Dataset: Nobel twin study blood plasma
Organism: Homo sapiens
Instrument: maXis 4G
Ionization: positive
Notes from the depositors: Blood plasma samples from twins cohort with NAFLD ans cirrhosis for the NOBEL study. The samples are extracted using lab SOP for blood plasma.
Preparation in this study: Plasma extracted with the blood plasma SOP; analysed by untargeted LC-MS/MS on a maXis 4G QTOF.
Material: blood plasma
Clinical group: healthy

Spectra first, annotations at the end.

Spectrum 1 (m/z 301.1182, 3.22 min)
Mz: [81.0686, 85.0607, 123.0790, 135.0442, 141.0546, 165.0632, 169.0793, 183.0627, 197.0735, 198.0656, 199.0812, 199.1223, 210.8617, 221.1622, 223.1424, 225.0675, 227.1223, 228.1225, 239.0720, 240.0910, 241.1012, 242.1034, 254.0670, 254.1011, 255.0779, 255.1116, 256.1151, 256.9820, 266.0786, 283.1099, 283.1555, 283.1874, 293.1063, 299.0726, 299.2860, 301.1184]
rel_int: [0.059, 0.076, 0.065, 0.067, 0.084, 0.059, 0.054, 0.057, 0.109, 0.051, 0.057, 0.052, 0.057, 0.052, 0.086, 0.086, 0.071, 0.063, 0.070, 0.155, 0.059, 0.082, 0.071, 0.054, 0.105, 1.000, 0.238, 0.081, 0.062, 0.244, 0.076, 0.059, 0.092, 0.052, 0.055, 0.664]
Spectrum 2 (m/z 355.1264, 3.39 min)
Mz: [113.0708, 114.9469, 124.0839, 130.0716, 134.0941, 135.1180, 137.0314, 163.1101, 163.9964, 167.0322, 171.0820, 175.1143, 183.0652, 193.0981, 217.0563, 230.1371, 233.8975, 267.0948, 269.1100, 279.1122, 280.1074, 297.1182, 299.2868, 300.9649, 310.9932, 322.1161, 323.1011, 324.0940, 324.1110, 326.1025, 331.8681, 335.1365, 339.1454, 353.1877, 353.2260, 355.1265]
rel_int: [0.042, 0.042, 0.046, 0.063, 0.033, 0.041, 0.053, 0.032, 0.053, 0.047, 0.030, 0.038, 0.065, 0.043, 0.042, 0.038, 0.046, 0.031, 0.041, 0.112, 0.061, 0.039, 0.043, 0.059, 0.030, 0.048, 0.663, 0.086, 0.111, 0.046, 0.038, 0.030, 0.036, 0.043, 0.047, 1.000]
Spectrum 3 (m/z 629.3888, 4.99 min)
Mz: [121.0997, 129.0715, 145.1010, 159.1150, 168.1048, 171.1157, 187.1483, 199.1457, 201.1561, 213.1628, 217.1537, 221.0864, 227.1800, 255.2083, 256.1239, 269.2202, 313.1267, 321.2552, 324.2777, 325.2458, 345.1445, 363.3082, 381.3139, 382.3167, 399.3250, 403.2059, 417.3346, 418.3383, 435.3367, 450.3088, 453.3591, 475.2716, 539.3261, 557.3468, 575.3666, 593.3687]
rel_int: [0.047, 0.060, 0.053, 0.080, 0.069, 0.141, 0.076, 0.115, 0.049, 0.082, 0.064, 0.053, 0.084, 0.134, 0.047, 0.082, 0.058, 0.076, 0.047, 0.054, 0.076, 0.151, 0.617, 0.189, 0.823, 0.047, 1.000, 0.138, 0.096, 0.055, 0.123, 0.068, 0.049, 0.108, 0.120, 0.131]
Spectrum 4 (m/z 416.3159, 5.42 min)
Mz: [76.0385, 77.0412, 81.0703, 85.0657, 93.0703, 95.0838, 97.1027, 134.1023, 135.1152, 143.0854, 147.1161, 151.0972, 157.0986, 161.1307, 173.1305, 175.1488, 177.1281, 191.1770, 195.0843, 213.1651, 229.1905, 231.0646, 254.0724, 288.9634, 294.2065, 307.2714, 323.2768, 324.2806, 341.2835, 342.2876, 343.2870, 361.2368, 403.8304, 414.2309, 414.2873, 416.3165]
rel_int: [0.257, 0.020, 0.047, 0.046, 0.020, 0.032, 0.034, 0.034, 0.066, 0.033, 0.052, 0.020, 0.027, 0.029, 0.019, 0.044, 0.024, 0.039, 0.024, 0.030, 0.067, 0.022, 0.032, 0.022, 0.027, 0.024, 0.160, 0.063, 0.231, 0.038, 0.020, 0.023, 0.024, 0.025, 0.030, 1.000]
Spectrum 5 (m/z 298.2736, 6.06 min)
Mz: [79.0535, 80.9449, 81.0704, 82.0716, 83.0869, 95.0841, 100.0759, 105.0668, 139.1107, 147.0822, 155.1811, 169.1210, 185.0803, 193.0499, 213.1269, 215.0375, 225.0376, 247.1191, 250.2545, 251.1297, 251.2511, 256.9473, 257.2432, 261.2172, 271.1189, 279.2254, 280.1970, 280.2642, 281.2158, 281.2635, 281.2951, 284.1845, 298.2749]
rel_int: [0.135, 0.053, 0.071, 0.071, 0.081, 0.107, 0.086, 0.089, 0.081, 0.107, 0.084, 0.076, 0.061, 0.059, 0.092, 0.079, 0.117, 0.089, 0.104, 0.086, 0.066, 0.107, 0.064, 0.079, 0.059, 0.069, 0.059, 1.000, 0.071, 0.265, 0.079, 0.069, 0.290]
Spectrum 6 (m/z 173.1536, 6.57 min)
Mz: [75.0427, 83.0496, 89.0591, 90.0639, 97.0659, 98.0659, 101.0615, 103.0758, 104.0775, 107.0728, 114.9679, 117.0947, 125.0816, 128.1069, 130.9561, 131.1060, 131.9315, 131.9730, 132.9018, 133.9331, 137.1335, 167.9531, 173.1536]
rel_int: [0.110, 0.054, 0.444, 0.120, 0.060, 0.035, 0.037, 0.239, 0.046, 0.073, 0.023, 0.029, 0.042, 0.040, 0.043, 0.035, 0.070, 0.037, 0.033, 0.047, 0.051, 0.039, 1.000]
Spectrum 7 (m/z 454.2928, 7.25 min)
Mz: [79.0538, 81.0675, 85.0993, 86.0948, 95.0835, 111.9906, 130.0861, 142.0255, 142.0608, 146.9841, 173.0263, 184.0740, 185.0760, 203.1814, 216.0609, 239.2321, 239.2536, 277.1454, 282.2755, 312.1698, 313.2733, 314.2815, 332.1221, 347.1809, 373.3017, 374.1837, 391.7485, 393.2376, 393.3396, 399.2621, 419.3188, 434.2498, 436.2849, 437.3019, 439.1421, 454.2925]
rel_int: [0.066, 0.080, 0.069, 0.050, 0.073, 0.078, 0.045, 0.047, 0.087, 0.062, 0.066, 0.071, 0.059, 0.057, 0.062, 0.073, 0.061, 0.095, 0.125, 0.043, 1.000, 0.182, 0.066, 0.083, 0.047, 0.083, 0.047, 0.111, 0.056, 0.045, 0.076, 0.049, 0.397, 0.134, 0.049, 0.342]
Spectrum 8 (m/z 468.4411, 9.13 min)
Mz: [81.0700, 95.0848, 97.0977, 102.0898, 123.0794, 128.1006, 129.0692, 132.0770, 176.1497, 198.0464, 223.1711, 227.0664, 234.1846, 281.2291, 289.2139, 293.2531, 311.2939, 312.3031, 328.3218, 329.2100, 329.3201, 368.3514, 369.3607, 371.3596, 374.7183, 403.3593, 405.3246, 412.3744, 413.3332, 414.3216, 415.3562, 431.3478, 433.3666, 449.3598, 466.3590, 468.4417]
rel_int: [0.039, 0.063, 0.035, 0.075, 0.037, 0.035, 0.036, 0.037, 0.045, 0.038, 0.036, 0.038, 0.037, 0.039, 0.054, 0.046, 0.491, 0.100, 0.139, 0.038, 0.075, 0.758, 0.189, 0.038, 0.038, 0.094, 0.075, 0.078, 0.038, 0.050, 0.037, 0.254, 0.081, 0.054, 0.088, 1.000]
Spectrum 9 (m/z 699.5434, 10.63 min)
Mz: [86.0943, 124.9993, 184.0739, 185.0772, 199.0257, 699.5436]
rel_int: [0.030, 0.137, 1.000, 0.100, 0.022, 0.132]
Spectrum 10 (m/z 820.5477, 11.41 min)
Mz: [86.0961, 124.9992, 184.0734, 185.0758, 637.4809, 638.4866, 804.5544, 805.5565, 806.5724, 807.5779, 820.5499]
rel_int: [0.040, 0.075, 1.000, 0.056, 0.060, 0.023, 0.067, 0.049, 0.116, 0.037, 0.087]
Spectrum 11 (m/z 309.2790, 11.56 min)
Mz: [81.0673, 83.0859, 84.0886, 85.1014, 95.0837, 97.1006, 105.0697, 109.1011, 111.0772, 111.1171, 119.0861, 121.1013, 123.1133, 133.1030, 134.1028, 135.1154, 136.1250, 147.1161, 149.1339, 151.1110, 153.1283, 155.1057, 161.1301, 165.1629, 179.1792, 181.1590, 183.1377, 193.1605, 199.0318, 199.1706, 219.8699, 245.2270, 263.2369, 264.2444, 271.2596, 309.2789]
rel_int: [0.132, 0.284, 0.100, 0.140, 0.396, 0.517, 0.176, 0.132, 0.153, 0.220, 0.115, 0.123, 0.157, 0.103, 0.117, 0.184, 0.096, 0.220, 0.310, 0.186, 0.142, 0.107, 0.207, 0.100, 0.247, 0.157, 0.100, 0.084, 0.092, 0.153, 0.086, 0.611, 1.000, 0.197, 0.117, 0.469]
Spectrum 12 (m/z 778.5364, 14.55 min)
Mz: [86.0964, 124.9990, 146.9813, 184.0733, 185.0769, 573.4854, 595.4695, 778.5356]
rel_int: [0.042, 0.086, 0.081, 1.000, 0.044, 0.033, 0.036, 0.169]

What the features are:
1 (301.1182): Composition C16H17N2O4+; not identified further. Confidence 0.96.
Fragment ions: 301.1184: C16H17N2O4+ precursor | 255.1116: C15H15N2O2+ loss of CH2O2 | 199.1223: C13H15N2+ loss of C3H2O4 | 141.0546: C7H9O3+ loss of C9H8N2O | 135.0442: C8H7O2+ loss of C8H10N2O2
2 (355.1264): C17H20N2NaO5+; most likely C17H20N2O5 as [M+Na]+. No structure assigned. Another ion of the same compound would help confirm this. Confidence 0.90.
Fragment ions: 355.1265: C17H20N2NaO5+ precursor | 323.1011: C16H16N2NaO4+ loss of CH4O | 279.1122: C17H15N2O2+ loss of H5NaO3 | 267.0948: C10H16N2NaO5+ loss of C7H4 | 183.0652: C9H11O4+ loss of C8H9N2NaO | 137.0314: C4H6N2NaO2+ | 134.0941: C7H13NNa+ | 113.0708: C5H9N2O+
3 (629.3888): C33H57O11+; most likely C33H56O11 as [M+H]+. No structure assigned. Class: Steroids and steroid derivatives.
Fragment ions: 593.3687: C33H53O9+ loss of 2 H2O | 557.3468: C33H49O7+ loss of H8O4 | 417.3346: C27H45O3+ | 399.3250: C27H43O2+ | 313.1267: C15H21O7+ | 227.1800: C17H23+ | 213.1628: C16H21+ | 187.1483: C14H19+ | 171.1157: C13H15+ | 145.1010: C11H13+
4 (416.3159): Composition C26H42NO3+; not identified further.
Chance of each structure for C26H43NO4 [M+H-H2O]+: 30% Glycolithocholic acid, CC(CCC(=O)NCC(=O)O)C1CCC2C3CCC4CC(O)CCC4(C)C3CCC12C | 70% other
Fragment ions: 416.3165: C26H42NO3+ precursor | 341.2835: C24H37O+ loss of C2H5NO2 | 294.2065: C17H28NO3+ loss of C9H14 | 175.1488: C13H19+ | 147.1161: C11H15+ | 143.0854: C11H11+ | 93.0703: C7H9+ | 81.0703: C6H9+ | 76.0385: C2H6NO2+
5 (298.2736): Composition C18H36NO2+; not identified further.
Fragment ions: 298.2749: C18H36NO2+ precursor | 280.2642: C18H34NO+ loss of H2O | 139.1107: C9H15O+ loss of C9H21NO | 100.0759: C5H10NO+ loss of C13H26O | 81.0704: C6H9+ | 79.0535: C6H7+
6 (173.1536): C10H21O2+; most likely C10H20O2 as [M+H]+. No structure assigned. Confidence 0.91.
Chance of each structure for C10H20O2 [M+H]+: 33% Capric acid, CCCCCCCCCC(=O)O | 25% Methyl nonanoate, CCCCCCCCC(=O)OC | 42% other
Fragment ions: 173.1536: C10H21O2+ precursor | 131.1060: C7H15O2+ loss of C3H6 | 103.0758: C5H11O2+ loss of C5H10 | 83.0496: C5H7O+ loss of C5H14O
7 (454.2928): Composition C21H45NO7P+; not identified further.
Fragment ions: 454.2925: C21H45NO7P+ precursor | 313.2733: C19H37O3+ loss of C2H8NO4P | 184.0740: C5H15NO4P+ | 146.9841: C4H4O4P+ | 142.0255: C2H9NO4P+ | 130.0861: C6H12NO2+ | 79.0538: C6H7+
8 (468.4411): Composition C29H58NO3+; not identified further. Confidence 0.91.
Chance of each structure for C29H57NO3 [M+H]+: 10% CCCCCCCCCCCCCCCCCC(=O)OCCN1C(C)(C)CC(O)CC1(C)C | 90% other
Fragment ions: 468.4417: C29H58NO3+ precursor | 368.3514: C23H46NO2+ loss of C6H12O | 328.3218: C20H42NO2+ loss of C9H16O | 311.2939: C20H39O2+ loss of C9H19NO | 234.1846: C15H24NO+ | 129.0692: C10H9+ | 123.0794: C8H11O+ | 95.0848: C7H11+ | 81.0700: C6H9+
9 (699.5434): [M+H]+ of SM 34:3;O2, C39H75N2O6P (rule-based lipid annotation).
Fragment ions: 699.5436: C39H76N2O6P+ precursor | 184.0739: C5H15NO4P+ | 124.9993: C2H6O4P+
10 (820.5477): Composition C44H80NNaO9P+; not identified further. Another ion of the same compound would help confirm this. Confidence 0.97.
Fragment ions: 820.5499: C44H80NNaO9P+ precursor | 86.0961: C5H12N+
11 (309.2790): C20H37O2+; most likely C20H36O2 as [M+H]+. No structure assigned. Class: Fatty Acyls. Confidence 0.93.
Fragment ions: 309.2789: C20H37O2+ precursor | 263.2369: C18H31O+ loss of C2H6O | 245.2270: C18H29+ loss of C2H8O2 | 183.1377: C11H19O2+ loss of C9H18 | 181.1590: C12H21O+ loss of C8H16O | 179.1792: C13H23+ loss of C7H14O2 | 165.1629: C12H21+ loss of C8H16O2 | 155.1057: C9H15O2+ loss of C11H22 | 151.1110: C10H15O+ loss of C10H22O | 147.1161: C11H15+ loss of C9H22O2 | 121.1013: C9H13+ loss of C11H24O2 | 119.0861: C9H11+ loss of C11H26O2 | 111.1171: C8H15+ loss of C12H22O2 | 109.1011: C8H13+ | 105.0697: C8H9+ | 97.1006: C7H13+ | 85.1014: C6H13+ | 83.0859: C6H11+
12 (778.5364): Composition C42H78NNaO8P+; not identified further. Another ion of the same compound would help confirm this.
Fragment ions: 778.5356: C42H78NNaO8P+ precursor | 146.9813: C2H5NaO4P+ | 86.0964: C5H12N+
